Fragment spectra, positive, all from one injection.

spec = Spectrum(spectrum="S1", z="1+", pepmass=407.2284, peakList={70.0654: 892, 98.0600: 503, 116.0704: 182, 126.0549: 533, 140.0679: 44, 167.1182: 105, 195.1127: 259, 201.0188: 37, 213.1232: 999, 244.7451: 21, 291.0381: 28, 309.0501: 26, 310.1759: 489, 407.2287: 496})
C20H31N4O5+; most likely C20H30N4O5 as [M+H]+. No structure assigned. Confidence 0.97. It comes off at 0.5 min.
Ranked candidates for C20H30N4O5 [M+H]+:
O=C(O)C1CCCN1C(=O)C1CCCN1C(=O)C1CCCN1C(=O)C1CCCN1 (in silico) 22%
O=C(OC(=O)C1CCCN1C(=O)C1CCCN1)C1CCCN1C(=O)C1CCCN1 4%
none of these 74%

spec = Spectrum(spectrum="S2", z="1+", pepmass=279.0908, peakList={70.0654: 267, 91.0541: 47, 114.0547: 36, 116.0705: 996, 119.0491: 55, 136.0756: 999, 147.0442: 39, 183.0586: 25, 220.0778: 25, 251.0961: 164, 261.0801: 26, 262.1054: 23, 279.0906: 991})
Formula C12H14N4O2S ([M+H]+), rings plus double bonds: 8. No structure assigned. It comes off at 0.5 min.

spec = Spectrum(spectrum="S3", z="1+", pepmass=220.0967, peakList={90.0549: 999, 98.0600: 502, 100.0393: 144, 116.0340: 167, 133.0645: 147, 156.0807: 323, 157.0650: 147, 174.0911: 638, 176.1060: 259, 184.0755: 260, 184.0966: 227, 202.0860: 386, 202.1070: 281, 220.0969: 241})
Ion formula C12H14NO3+; adduct and structure open. Confidence 0.99. It comes off at 0.5 min.

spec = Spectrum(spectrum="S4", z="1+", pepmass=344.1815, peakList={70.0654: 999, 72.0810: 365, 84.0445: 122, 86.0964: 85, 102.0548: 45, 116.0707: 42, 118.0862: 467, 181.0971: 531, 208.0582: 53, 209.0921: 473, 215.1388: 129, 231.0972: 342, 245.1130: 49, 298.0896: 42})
C15H26N3O6+; most likely C15H25N3O6 as [M+H]+. No structure assigned. Confidence 0.98. It comes off at 0.6 min.
Ranked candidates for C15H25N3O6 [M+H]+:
Glu-Pro-Val, CC(C)C(NC(=O)C1CCCN1C(=O)C(N)CCC(=O)O)C(=O)O 25%
Glu-Val-Pro, CC(C)C(NC(=O)C(N)CCC(=O)O)C(=O)N1CCCC1C(=O)O 12%
none of these 63%

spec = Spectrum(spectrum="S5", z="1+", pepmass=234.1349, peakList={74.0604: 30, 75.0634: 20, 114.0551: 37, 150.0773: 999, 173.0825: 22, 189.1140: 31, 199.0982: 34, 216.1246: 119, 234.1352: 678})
C11H16N5O+; most likely C11H15N5O as [M+H]+. No structure assigned. Likely class: Imidazopyrimidines. Confidence 0.97. It comes off at 0.6 min.
Ranked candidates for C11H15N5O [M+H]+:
2-methyl-4-[(9-methylpurin-6-yl)amino]but-2-en-1-ol, CC(=CCNc1ncnc2c1ncn2C)CO 30%
2-methyl-4-[(7-methylpurin-6-yl)amino]but-2-en-1-ol, CC(=CCNc1ncnc2ncn(C)c12)CO 4%
CC(=CCNc1ncn(C)c2ncnc1-2)CO (in silico) 4%
CC(=CCN(C)c1ncnc2nc[nH]c12)CO (in silico) 3%
none of these 59%

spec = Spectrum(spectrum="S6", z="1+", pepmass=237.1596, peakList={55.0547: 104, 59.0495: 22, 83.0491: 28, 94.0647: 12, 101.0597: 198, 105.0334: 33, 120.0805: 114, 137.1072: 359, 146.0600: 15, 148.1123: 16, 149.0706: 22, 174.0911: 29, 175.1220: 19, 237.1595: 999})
Ion formula C13H21N2O2+; adduct and structure open. Confidence 0.98. It comes off at 0.7 min.

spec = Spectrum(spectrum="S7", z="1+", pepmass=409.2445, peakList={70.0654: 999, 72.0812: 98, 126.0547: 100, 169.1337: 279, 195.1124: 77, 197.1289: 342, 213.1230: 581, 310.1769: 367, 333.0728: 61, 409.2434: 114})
C20H33N4O5+; most likely C20H32N4O5 as [M+H]+. No structure assigned. Likely class: Polypeptides. Confidence 0.98. It comes off at 0.7 min.
Ranked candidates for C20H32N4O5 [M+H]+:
CC(C)C(N)C(=O)N1CCCC1C(=O)N1CCCC1C(=O)N1CCCC1C(=O)O (in silico) 22%
none of these 78%

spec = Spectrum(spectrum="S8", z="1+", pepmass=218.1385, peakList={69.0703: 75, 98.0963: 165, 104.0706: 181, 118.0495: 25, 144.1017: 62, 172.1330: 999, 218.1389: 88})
Ion formula C10H20NO4+; adduct and structure open. Likely class: Carboxylic acids and derivatives. Confidence 1.00. It comes off at 0.7 min.

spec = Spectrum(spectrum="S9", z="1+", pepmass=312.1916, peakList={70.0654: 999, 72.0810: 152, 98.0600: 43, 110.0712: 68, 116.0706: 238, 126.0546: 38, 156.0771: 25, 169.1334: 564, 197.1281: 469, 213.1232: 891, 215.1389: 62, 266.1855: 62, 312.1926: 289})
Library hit: Val-pro-pro; C15H25N3O4; [M+H]+; C1CC(C(=O)O)N(C(=O)C2CCCN2C(=O)C(N)C(C)C)C1. It comes off at 0.9 min.

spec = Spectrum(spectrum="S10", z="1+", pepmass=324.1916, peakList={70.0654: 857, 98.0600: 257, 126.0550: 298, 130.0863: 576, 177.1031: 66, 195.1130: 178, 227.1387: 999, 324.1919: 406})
C16H26N3O4+; most likely C16H25N3O4 as [M+H]+. No structure assigned. Confidence 1.00. It comes off at 1.0 min.

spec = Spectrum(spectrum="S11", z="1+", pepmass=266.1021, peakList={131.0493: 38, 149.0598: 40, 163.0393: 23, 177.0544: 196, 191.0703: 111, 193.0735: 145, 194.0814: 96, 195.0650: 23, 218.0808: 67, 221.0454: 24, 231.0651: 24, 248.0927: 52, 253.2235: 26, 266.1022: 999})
C13H16NO5+; most likely C13H15NO5 as [M+H]+. No structure assigned. Confidence 0.71. It comes off at 1.0 min.

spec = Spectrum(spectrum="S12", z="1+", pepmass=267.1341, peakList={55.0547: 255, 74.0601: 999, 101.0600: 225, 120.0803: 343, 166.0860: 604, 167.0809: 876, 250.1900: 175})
C13H19N2O4+; most likely C13H18N2O4 as [M+H]+. No structure assigned. Confidence 0.97. It comes off at 1.0 min.
Ranked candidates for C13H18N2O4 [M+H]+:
H-Thr-Phe-OH, CC(O)C(N)C(=O)NC(Cc1ccccc1)C(=O)O 30%
none of these 70%

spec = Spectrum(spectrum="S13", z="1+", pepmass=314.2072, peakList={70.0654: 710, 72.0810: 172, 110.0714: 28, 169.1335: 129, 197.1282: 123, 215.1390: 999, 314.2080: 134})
C15H28N3O4+; most likely C15H27N3O4 as [M+H]+. No structure assigned. Likely class: Carboxylic acids and derivatives. Confidence 0.99. It comes off at 1.0 min.
Ranked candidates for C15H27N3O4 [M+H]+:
Val-Pro-Val, CC(C)C(N)C(=O)N1CCCC1C(=O)NC(C(=O)O)C(C)C 22%
Pro-Val-Val, CC(C)C(NC(=O)C(NC(=O)C1CCCN1)C(C)C)C(=O)O 8%
Val-Val-Pro, CC(C)C(N)C(=O)NC(C(=O)N1CCCC1C(=O)O)C(C)C 6%
none of these 64%

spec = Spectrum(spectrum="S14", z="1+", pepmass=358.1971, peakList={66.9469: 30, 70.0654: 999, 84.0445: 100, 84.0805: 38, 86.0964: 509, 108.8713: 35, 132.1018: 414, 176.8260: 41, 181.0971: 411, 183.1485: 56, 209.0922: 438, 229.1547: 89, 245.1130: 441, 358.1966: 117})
C16H28N3O6+; most likely C16H27N3O6 as [M+H]+. No structure assigned. Confidence 0.97. It comes off at 1.1 min.
Ranked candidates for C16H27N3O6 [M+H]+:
Glu-Pro-Ile, CCC(C)C(NC(=O)C1CCCN1C(=O)C(N)CCC(=O)O)C(=O)O 15%
Glu-Pro-Leu, CC(C)CC(NC(=O)C1CCCN1C(=O)C(N)CCC(=O)O)C(=O)O 8%
Glu-Ile-Pro, CCC(C)C(NC(=O)C(N)CCC(=O)O)C(=O)N1CCCC1C(=O)O 6%
none of these 71%

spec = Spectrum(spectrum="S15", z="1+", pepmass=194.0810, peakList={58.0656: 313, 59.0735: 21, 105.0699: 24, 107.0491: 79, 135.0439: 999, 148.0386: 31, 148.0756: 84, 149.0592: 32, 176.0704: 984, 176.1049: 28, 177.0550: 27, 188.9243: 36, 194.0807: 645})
Ion formula C10H12NO3+; adduct and structure open. Confidence 1.00. It comes off at 1.1 min.
Ranked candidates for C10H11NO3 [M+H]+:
N-acetyl-alpha-phenylglycine, CC(=O)NC(C(=O)O)c1ccccc1 6%
N-[(E)-2-(2,5-dihydroxyphenyl)ethenyl]-N-methylformamide, CN(C=O)C=Cc1cc(O)ccc1O 5%
none of these 89%

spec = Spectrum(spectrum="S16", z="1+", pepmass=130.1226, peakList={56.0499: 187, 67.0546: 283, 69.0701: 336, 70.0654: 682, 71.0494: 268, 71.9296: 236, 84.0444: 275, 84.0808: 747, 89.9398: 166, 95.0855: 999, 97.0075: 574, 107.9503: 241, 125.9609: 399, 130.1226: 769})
Ion formula C7H16NO+; adduct and structure open. Confidence 0.99. It comes off at 1.1 min.

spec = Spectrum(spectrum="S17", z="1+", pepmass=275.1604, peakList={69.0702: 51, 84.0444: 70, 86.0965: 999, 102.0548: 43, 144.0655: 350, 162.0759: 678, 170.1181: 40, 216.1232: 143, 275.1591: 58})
C12H23N2O5+; most likely C12H22N2O5 as [M+H]+. No structure assigned. Likely class: Carboxylic acids and derivatives. Confidence 0.99. It comes off at 1.2 min.
Ranked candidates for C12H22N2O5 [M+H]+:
COC(=O)C(CCC(=O)O)NC(=O)C(N)CC(C)C (in silico) 11%
none of these 89%

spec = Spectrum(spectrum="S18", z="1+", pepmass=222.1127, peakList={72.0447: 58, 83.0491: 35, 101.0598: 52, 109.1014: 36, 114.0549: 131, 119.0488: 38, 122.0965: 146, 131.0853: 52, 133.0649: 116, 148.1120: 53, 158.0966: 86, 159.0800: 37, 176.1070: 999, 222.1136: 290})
C12H16NO3+; most likely C12H15NO3 as [M+H]+. No structure assigned. Confidence 0.94. It comes off at 1.3 min.

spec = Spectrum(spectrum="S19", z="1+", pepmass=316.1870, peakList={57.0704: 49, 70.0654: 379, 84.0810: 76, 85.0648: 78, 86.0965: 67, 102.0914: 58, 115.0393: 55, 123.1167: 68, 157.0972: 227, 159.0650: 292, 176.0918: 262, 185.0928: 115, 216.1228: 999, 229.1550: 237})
C14H26N3O5+; most likely C14H25N3O5 as [M+H]+. No structure assigned. Confidence 0.91. It comes off at 1.4 min.
Ranked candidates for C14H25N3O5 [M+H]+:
Ser-Pro-Ile, CCC(C)C(NC(=O)C1CCCN1C(=O)C(N)CO)C(=O)O 18%
Ser-Pro-Leu, CC(C)CC(NC(=O)C1CCCN1C(=O)C(N)CO)C(=O)O 6%
none of these 76%

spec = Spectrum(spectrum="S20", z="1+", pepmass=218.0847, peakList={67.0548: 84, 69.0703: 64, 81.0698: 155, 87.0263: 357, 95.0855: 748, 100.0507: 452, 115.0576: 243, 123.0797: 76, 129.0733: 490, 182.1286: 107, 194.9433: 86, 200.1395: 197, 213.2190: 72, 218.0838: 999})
Ion formula C9H16NO3S+; adduct and structure open. Confidence 0.99. It comes off at 1.5 min.

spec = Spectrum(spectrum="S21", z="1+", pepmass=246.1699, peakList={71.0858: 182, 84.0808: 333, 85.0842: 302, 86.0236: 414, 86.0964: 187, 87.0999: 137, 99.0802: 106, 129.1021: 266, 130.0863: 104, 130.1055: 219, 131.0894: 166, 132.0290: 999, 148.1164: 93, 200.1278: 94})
Ion formula C12H24NO4+; adduct and structure open. Confidence 0.95. It comes off at 1.7 min.

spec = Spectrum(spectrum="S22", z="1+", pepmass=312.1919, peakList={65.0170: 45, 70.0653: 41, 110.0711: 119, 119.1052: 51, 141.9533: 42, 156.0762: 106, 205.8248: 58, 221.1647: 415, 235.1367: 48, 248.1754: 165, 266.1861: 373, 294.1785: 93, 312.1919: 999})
C15H26N3O4+; most likely C15H25N3O4 as [M+H]+. No structure assigned. Confidence 0.93. It comes off at 1.7 min.
Ranked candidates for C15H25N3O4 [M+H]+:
CCCCCC1OC(O)CC1n1cnc(CC(N)C(=O)O)c1 21%
3-hydroxynonanoyl histidine, CCCCCCC(O)CC(=O)NC(Cc1cnc[nH]1)C(=O)O (in silico) 4%
none of these 75%

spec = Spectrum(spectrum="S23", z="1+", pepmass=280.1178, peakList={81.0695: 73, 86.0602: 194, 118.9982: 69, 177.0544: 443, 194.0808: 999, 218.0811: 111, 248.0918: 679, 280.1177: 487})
C14H18NO5+; most likely C14H17NO5 as [M+H]+. No structure assigned. Confidence 0.86. It comes off at 1.7 min.

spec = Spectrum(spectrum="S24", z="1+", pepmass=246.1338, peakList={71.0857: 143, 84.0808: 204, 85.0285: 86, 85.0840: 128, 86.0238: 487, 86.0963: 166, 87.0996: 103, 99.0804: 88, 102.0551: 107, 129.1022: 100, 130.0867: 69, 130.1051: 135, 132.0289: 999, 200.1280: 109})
C11H20NO5+; most likely C11H19NO5 as [M+H]+. No structure assigned. Likely class: Carboxylic acids and derivatives. Confidence 0.94. It comes off at 1.7 min.
Ranked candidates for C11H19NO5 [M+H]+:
CCCCCC(=O)CC(NCC(=O)O)C(=O)O (in silico) 20%
none of these 80%

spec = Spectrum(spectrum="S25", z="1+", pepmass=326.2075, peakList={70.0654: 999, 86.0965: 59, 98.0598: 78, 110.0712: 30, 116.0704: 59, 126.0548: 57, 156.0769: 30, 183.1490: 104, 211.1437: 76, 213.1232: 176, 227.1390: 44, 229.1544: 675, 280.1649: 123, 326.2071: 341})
C16H28N3O4+; most likely C16H27N3O4 as [M+H]+. No structure assigned. Confidence 0.95. It comes off at 1.7 min.
Ranked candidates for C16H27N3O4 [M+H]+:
Pro-Ile-Pro, CCC(C)C(NC(=O)C1CCCN1)C(=O)N1CCCC1C(=O)O 15%
Ile-Pro-Pro, CCC(C)C(N)C(=O)N1CCCC1C(=O)N1CCCC1C(=O)O 8%
Pro-Leu-Pro, CC(C)CC(NC(=O)C1CCCN1)C(=O)N1CCCC1C(=O)O 7%
none of these 70%

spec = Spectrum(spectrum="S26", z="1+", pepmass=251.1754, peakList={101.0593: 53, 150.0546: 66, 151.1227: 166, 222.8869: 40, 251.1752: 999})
Ion formula C14H23N2O2+; adduct and structure open. Confidence 0.97. It comes off at 1.8 min.

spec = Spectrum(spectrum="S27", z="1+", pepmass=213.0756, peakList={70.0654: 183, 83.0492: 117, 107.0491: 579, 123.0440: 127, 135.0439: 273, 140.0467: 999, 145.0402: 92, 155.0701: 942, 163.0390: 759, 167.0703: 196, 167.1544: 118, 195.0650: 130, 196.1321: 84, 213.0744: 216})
Best formula C10H12O5 as [M+H]+; not identified further. It comes off at 1.8 min.

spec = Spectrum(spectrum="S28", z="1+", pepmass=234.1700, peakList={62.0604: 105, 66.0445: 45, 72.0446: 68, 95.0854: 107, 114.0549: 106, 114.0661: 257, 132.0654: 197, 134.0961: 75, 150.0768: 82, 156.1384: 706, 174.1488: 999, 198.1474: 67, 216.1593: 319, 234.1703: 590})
C11H24NO4+; most likely C11H23NO4 as [M+H]+. No structure assigned. Confidence 0.97. It comes off at 1.9 min.
Ranked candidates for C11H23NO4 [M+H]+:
CCCCCC(O)C(CC(=O)O)NCCO (in silico) 10%
none of these 90%

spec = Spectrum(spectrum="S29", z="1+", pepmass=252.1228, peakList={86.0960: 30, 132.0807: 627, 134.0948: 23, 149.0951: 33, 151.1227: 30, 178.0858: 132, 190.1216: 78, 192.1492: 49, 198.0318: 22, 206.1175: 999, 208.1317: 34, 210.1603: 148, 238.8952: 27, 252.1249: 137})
C13H18NO4+; most likely C13H17NO4 as [M+H]+. No structure assigned. Likely class: Carboxylic acids and derivatives. Confidence 0.96. It comes off at 1.9 min.
Ranked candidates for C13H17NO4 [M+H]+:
2-[(2-ethoxy-2-oxoethyl)amino]-3-phenylpropanoic acid, CCOC(=O)CNC(Cc1ccccc1)C(=O)O 19%
2-[(2-ethoxyacetyl)amino]-3-phenylpropanoic acid, CCOCC(=O)NC(Cc1ccccc1)C(=O)O 13%
none of these 68%

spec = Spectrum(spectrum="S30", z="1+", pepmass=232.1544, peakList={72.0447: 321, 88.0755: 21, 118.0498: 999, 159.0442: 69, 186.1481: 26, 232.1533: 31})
Ion formula C11H22NO4+; adduct and structure open. Confidence 0.99. It comes off at 1.9 min.

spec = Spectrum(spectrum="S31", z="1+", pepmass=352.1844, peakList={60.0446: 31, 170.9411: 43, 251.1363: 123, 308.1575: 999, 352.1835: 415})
Ion formula C15H27N3NaO5+; adduct and structure open. Likely class: Carboxylic acids and derivatives. Confidence 0.91. It comes off at 1.9 min.
Ranked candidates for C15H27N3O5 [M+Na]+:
Thr-Pro-Ile, CCC(C)C(NC(=O)C1CCCN1C(=O)C(N)C(C)O)C(=O)O 7%
COC(=O)C1CCCN1C(=O)C(NC(=O)C(N)C(C)O)C(C)C (in silico) 6%
Thr-Pro-Leu, CC(C)CC(NC(=O)C1CCCN1C(=O)C(N)C(C)O)C(=O)O 5%
Ile-Thr-Pro, CCC(C)C(N)C(=O)NC(C(=O)N1CCCC1C(=O)O)C(C)O 4%
Thr-Ile-Pro, CCC(C)C(NC(=O)C(N)C(C)O)C(=O)N1CCCC1C(=O)O 4%
none of these 74%

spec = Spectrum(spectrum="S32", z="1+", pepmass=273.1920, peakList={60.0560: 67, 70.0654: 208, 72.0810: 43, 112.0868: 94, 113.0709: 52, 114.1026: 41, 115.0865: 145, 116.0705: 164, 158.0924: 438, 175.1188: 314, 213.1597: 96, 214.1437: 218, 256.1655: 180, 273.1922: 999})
Neutral formula C12H24N4O3 ([M+H]+); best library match Arg-C6:0, SMILES CCCCCC(=O)NC(CCCNC(=N)N)C(=O)O. It comes off at 2.1 min.

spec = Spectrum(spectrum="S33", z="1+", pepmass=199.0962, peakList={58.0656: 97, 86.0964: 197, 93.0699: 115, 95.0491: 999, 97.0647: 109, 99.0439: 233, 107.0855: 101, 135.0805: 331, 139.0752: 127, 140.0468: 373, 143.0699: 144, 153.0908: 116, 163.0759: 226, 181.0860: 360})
C10H15O4+ fits the precursor and fragments; [M+H]+ of C10H14O4. Structure not assigned. It comes off at 2.1 min.

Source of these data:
Source given for the study: environmental samples
Acquired on: Q Exactive
Sample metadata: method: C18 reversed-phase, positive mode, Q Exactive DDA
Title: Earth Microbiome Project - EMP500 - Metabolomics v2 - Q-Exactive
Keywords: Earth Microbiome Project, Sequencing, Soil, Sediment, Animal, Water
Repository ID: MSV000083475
